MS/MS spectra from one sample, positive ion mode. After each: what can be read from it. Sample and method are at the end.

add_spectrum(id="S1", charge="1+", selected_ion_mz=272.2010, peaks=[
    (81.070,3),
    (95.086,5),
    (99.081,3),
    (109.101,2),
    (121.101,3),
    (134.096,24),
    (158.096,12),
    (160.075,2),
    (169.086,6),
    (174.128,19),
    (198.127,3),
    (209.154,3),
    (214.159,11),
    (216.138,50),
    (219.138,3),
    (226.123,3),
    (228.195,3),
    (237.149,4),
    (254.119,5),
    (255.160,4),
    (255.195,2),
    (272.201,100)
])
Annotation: C18H26NO+; most likely C18H25NO as [M+H]+. No structure assigned. Estimated probability 0.88. Retention time: 475 s.
Annotated peaks: 81.070 = C6H9+; 95.086 = C7H11+; 99.081 = C6H11O+; 109.101 = C8H13+; 121.101 = C9H13+; 134.096 = C9H12N+; 158.096 = C11H12N+; 160.075 = C10H10NO+; 174.128 = C12H16N+ loss of C6H10O; 198.127 = C14H16N+ loss of C4H10O; 214.159 = C15H20N+ loss of C3H6O; 216.138 = C14H18NO+ loss of C4H8; 272.201 = C18H26NO+ (precursor)

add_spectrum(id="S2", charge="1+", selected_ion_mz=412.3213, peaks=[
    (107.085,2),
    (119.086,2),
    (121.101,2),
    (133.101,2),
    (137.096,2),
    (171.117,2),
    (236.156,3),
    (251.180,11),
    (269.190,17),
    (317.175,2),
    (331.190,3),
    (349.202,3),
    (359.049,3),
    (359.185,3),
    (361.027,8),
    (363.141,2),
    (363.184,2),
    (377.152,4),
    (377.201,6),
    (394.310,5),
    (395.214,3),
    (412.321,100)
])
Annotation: Ion formula C27H42NO2+; adduct and structure open. Class: Steroids and steroid derivatives. Estimated probability 0.96. Retention time: 477 s.
Annotated peaks: 107.085 = C8H11+; 119.086 = C9H11+; 121.101 = C9H13+; 133.101 = C10H13+; 137.096 = C9H13O+; 171.117 = C13H15+; 236.156 = C18H20+•; 251.180 = C19H23+; 269.190 = C19H25O+; 394.310 = C27H40NO+ loss of H2O; 412.321 = C27H42NO2+ (precursor)

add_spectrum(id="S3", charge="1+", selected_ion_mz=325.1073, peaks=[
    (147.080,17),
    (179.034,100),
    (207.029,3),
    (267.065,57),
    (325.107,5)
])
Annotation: C19H17O5+; most likely C19H16O5 as [M+H]+. No structure assigned. Class: Coumarins and derivatives. Estimated probability 1.00. Retention time: 481 s.
Annotated peaks: 147.080 = C10H11O+; 179.034 = C9H7O4+; 267.065 = C16H11O4+ loss of C3H6O; 325.107 = C19H17O5+ (precursor)
Chance of each structure for C19H16O5 [M+H]+: 6-hydroxywarfarin, CC(=O)CC(c1ccccc1)c1c(O)c2cc(O)ccc2oc1=O, p=0.46; 7-Hydroxywarfarin, CC(=O)CC(c1ccccc1)c1c(O)c2ccc(O)cc2oc1=O, p=0.25; R-8-Hydroxywarfarin, CC(=O)CC(c1ccccc1)c1c(O)c2cccc(O)c2oc1=O, p=0.17; other, p=0.12

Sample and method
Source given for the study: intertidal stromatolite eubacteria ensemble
Instrument: Q Exactive
Study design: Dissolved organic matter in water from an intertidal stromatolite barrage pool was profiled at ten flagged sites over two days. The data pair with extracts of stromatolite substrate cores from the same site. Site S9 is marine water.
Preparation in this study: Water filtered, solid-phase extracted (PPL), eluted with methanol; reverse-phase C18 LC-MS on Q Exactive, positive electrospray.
Site: S1
Method: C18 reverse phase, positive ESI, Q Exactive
Material: pool water (dissolved organic matter)
Extract: methanol (100%)
Setting: stromatolite barrage pool
Title: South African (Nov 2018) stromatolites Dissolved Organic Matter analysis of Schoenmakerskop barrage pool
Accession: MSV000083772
